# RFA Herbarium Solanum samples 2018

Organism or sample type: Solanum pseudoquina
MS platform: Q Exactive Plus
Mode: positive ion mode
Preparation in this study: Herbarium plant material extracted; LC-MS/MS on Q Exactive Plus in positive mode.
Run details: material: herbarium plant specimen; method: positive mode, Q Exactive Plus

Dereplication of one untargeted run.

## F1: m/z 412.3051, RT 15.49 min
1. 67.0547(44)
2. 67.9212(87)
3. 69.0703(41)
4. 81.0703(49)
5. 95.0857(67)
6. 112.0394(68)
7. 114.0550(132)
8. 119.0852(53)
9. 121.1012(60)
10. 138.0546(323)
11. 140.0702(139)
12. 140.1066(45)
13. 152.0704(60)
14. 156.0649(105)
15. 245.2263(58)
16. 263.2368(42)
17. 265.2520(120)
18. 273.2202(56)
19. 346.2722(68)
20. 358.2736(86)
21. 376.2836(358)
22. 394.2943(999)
Composition C23H42NO5+; not identified further.
Fragment ions: m/z 67.0547 C5H7+; m/z 69.0703 C5H9+; m/z 81.0703 C6H9+; m/z 95.0857 C7H11+; m/z 112.0394 C5H6NO2+; m/z 114.0550 C5H8NO2+; m/z 119.0852 C9H11+; m/z 121.1012 C9H13+; m/z 138.0546 C7H8NO2+; m/z 140.0702 C7H10NO2+; m/z 140.1066 C8H14NO+; m/z 152.0704 C8H10NO2+; m/z 156.0649 C7H10NO3+; m/z 245.2263 C18H29+; m/z 263.2368 C18H31O+; m/z 265.2520 C18H33O+; m/z 358.2736 C23H36NO2+ (3 H2O lost); m/z 376.2836 C23H38NO3+ (2 H2O lost); m/z 394.2943 C23H40NO4+ (H2O lost)

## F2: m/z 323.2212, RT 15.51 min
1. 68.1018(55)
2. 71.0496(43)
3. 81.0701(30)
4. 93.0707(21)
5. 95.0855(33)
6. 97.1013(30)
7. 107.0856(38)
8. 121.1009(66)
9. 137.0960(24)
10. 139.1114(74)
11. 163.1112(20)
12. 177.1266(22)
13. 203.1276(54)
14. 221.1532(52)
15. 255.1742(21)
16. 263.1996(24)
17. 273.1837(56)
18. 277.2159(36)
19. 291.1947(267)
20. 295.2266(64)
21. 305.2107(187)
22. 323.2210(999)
Composition C19H31O4+; not identified further.
Fragment ions: m/z 71.0496 C4H7O+; m/z 81.0701 C6H9+; m/z 93.0707 C7H9+; m/z 95.0855 C7H11+; m/z 97.1013 C7H13+; m/z 107.0856 C8H11+; m/z 121.1009 C9H13+; m/z 137.0960 C9H13O+; m/z 139.1114 C9H15O+; m/z 163.1112 C11H15O+; m/z 177.1266 C12H17O+; m/z 203.1276 C10H19O4+; m/z 221.1532 C14H21O2+; m/z 255.1742 C18H23O+ (CH8O3 lost); m/z 263.1996 C17H27O2+ (C2H4O2 lost); m/z 273.1837 C18H25O2+ (CH6O2 lost); m/z 277.2159 C18H29O2+ (CH2O2 lost); m/z 291.1947 C18H27O3+ (CH4O lost); m/z 295.2266 C18H31O3+ (CO lost); m/z 305.2107 C19H29O3+ (H2O lost); m/z 323.2210 precursor

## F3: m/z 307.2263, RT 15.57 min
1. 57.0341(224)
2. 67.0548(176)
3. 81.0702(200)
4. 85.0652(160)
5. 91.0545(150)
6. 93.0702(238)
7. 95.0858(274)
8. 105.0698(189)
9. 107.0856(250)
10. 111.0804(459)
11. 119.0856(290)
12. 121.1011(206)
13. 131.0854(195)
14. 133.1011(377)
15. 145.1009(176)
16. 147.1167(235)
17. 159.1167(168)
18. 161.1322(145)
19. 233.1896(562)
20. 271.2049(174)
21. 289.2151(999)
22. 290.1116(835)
Composition C19H31O3+; not identified further.
Fragment ions: m/z 57.0341 C3H5O+; m/z 67.0548 C5H7+; m/z 81.0702 C6H9+; m/z 85.0652 C5H9O+; m/z 91.0545 C7H7+; m/z 93.0702 C7H9+; m/z 95.0858 C7H11+; m/z 105.0698 C8H9+; m/z 107.0856 C8H11+; m/z 111.0804 C7H11O+; m/z 119.0856 C9H11+; m/z 121.1011 C9H13+; m/z 131.0854 C10H11+; m/z 133.1011 C10H13+; m/z 145.1009 C11H13+; m/z 147.1167 C11H15+; m/z 159.1167 C12H15+; m/z 161.1322 C12H17+; m/z 233.1896 C16H25O+ (C3H6O2 lost); m/z 271.2049 C19H27O+ (2 H2O lost); m/z 289.2151 C19H29O2+ (H2O lost)

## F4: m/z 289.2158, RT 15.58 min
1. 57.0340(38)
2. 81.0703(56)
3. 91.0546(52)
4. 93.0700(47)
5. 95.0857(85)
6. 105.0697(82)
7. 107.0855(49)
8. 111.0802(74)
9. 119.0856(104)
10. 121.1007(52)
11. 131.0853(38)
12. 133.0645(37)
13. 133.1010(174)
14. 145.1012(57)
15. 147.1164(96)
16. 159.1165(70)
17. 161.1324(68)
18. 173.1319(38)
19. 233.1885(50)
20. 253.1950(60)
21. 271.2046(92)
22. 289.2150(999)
Composition C19H29O2+; not identified further. Co-elutes with F3, which gives this ion as a fragment: possibly formed in the source.
Fragment ions: m/z 57.0340 C3H5O+; m/z 81.0703 C6H9+; m/z 91.0546 C7H7+; m/z 93.0700 C7H9+; m/z 95.0857 C7H11+; m/z 105.0697 C8H9+; m/z 107.0855 C8H11+; m/z 111.0802 C7H11O+; m/z 119.0856 C9H11+; m/z 121.1007 C9H13+; m/z 131.0853 C10H11+; m/z 133.0645 C9H9O+; m/z 133.1010 C10H13+; m/z 145.1012 C11H13+; m/z 147.1164 C11H15+; m/z 159.1165 C12H15+; m/z 161.1324 C12H17+; m/z 173.1319 C13H17+; m/z 253.1950 C19H25+ (2 H2O lost); m/z 271.2046 C19H27O+ (H2O lost); m/z 289.2150 precursor

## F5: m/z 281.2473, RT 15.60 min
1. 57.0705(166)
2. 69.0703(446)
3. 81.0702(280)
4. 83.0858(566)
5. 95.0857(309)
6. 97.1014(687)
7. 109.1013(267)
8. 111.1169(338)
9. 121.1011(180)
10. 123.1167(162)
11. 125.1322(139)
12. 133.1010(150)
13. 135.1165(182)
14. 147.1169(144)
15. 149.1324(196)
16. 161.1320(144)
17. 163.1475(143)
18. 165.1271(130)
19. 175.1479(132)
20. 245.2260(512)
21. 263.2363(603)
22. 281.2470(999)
C18H33O2+; most likely C18H32O2 as [M+H]+. No structure assigned.
Fragment ions: m/z 57.0705 C4H9+; m/z 69.0703 C5H9+; m/z 81.0702 C6H9+; m/z 83.0858 C6H11+; m/z 95.0857 C7H11+; m/z 97.1014 C7H13+; m/z 109.1013 C8H13+; m/z 111.1169 C8H15+; m/z 121.1011 C9H13+; m/z 123.1167 C9H15+; m/z 125.1322 C9H17+; m/z 133.1010 C10H13+; m/z 135.1165 C10H15+; m/z 147.1169 C11H15+; m/z 149.1324 C11H17+; m/z 163.1475 C12H19+; m/z 165.1271 C11H17O+; m/z 245.2260 C18H29+ (2 H2O lost); m/z 263.2363 C18H31O+ (H2O lost); m/z 281.2470 precursor

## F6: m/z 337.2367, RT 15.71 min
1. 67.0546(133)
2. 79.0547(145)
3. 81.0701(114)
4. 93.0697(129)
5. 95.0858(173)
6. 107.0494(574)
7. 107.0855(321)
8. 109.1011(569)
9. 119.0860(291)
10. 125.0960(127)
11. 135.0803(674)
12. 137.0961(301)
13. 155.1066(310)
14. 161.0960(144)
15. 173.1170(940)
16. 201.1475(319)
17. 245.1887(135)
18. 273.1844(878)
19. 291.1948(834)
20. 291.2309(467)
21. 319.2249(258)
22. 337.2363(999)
Composition C20H33O4+; not identified further.
Fragment ions: m/z 67.0546 C5H7+; m/z 79.0547 C6H7+; m/z 81.0701 C6H9+; m/z 93.0697 C7H9+; m/z 95.0858 C7H11+; m/z 107.0494 C7H7O+; m/z 107.0855 C8H11+; m/z 109.1011 C8H13+; m/z 119.0860 C9H11+; m/z 125.0960 C8H13O+; m/z 135.0803 C9H11O+; m/z 137.0961 C9H13O+; m/z 155.1066 C9H15O2+; m/z 161.0960 C11H13O+; m/z 173.1170 C9H17O3+; m/z 201.1475 C11H21O3+; m/z 245.1887 C17H25O+ (C3H8O3 lost); m/z 273.1844 C18H25O2+ (C2H8O2 lost); m/z 291.1948 C18H27O3+ (C2H6O lost); m/z 291.2309 C19H31O2+ (CH2O2 lost); m/z 337.2363 precursor

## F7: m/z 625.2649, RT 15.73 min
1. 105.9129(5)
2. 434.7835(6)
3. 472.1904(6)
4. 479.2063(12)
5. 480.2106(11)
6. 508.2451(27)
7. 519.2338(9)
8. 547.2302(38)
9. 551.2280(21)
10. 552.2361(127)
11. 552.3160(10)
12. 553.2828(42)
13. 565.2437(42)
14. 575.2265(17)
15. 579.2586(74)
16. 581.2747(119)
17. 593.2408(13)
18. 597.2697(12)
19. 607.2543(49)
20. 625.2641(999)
C35H37N4O7+; most likely C35H36N4O7 as [M+H]+. No structure assigned.
Fragment ions: m/z 472.1904 C32H26NO3+; m/z 547.2302 C30H33N3O7+•; m/z 551.2280 C32H31N4O5+ (C3H6O2 lost); m/z 565.2437 C33H33N4O5+ (C2H4O2 lost); m/z 575.2265 C34H31N4O5+ (CH6O2 lost); m/z 579.2586 C34H35N4O5+ (CH2O2 lost); m/z 581.2747 C34H37N4O5+ (CO2 lost); m/z 597.2697 C34H37N4O6+ (CO lost); m/z 607.2543 C35H35N4O6+ (H2O lost); m/z 625.2641 precursor

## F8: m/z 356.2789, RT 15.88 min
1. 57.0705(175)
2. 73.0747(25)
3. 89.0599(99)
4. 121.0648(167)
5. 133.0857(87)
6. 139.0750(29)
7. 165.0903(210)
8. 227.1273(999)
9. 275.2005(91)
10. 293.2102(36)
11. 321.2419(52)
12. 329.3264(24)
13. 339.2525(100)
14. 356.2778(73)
Composition C20H38NO4+; not identified further. Likely class: Benzene and substituted derivatives.
Fragment ions: m/z 57.0705 C4H9+; m/z 121.0648 C8H9O+; m/z 165.0903 C10H13O2+; m/z 227.1273 C12H19O4+; m/z 275.2005 C18H27O2+ (C2H11NO2 lost); m/z 321.2419 C20H33O3+ (H2O + NH3 lost); m/z 339.2525 C20H35O4+ (NH3 lost); m/z 356.2778 precursor

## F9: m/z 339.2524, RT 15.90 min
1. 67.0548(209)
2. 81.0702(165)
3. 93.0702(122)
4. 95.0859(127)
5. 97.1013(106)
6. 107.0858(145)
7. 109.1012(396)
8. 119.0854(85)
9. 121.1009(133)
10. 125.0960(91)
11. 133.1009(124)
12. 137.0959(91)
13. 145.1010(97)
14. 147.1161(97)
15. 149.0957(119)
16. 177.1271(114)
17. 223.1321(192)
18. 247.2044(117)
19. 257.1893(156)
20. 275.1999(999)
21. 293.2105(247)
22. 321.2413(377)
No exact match. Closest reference: FA 18:2;O3 ([M+H-H2O]+ 311.2217), shifted by +28.0313 (+C2H4). Ion formula C20H35O4+. The link is tentative.
Fragment ions: m/z 67.0548 C5H7+; m/z 81.0702 C6H9+; m/z 93.0702 C7H9+; m/z 95.0859 C7H11+; m/z 97.1013 C7H13+; m/z 107.0858 C8H11+; m/z 109.1012 C8H13+; m/z 119.0854 C9H11+; m/z 121.1009 C9H13+; m/z 125.0960 C8H13O+; m/z 133.1009 C10H13+; m/z 137.0959 C9H13O+; m/z 145.1010 C11H13+; m/z 147.1161 C11H15+; m/z 149.0957 C10H13O+; m/z 177.1271 C12H17O+; m/z 257.1893 C18H25O+ (C2H10O3 lost); m/z 275.1999 C18H27O2+ (C2H8O2 lost); m/z 293.2105 C18H29O3+ (C2H6O lost); m/z 321.2413 C20H33O3+ (H2O lost)

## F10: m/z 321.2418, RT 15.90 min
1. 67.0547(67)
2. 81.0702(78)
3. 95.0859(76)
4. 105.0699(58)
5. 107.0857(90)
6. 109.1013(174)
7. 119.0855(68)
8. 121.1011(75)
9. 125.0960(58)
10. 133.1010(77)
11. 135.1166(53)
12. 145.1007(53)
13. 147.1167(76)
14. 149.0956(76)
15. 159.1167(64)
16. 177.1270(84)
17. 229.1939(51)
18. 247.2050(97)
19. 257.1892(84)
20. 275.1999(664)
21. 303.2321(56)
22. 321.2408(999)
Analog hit: FA 18:2;O3 | [M+H-2H2O]+ | delta +28.0313 | +C2H4. That gives C20H33O3+. Reads as C2H4 more (chain two carbons longer, or two methyls). The formula is firmer than the structure. Co-elutes with F9, which gives this ion as a fragment: possibly formed in the source.
Fragment ions: m/z 67.0547 C5H7+; m/z 81.0702 C6H9+; m/z 95.0859 C7H11+; m/z 105.0699 C8H9+; m/z 107.0857 C8H11+; m/z 109.1013 C8H13+; m/z 119.0855 C9H11+; m/z 121.1011 C9H13+; m/z 125.0960 C8H13O+; m/z 133.1010 C10H13+; m/z 135.1166 C10H15+; m/z 145.1007 C11H13+; m/z 147.1167 C11H15+; m/z 149.0956 C10H13O+; m/z 159.1167 C12H15+; m/z 177.1270 C12H17O+; m/z 229.1939 C17H25+ (C3H8O3 lost); m/z 247.2050 C17H27O+ (C3H6O2 lost); m/z 257.1892 C18H25O+ (C2H8O2 lost); m/z 275.1999 C18H27O2+ (C2H6O lost); m/z 303.2321 C20H31O2+ (H2O lost); m/z 321.2408 precursor

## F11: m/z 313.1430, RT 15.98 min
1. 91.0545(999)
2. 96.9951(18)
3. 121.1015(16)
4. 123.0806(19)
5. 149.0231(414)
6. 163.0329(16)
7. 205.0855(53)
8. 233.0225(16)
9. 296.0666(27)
Composition C19H21O4+; not identified further.
Fragment ions: m/z 91.0545 C7H7+; m/z 149.0231 C8H5O3+; m/z 205.0855 C12H13O3+

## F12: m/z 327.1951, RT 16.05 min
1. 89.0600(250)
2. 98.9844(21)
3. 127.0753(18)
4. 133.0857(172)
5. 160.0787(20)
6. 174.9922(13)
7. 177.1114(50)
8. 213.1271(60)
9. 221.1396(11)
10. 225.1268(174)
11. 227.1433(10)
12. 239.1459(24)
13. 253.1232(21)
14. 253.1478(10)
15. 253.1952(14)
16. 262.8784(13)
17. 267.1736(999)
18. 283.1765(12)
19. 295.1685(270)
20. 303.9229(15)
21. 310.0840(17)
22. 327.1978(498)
Composition C21H27O3+; not identified further.
Fragment ions: m/z 213.1271 C15H17O+; m/z 225.1268 C16H17O+; m/z 267.1736 C19H23O+ (C2H4O2 lost); m/z 295.1685 C20H23O2+ (CH4O lost); m/z 327.1978 precursor
Possible structures (probability): COC(=O)C1(C)CCCC2(C)C1=CC(=O)c1cc(C(C)C)ccc12 as [M+H]+ 44%; COC(=O)C1(C)CCCC2(C)c3ccc(C(C)C)cc3C(=O)C(O)C12 as [M+H-H2O]+ 16%; not listed 40%
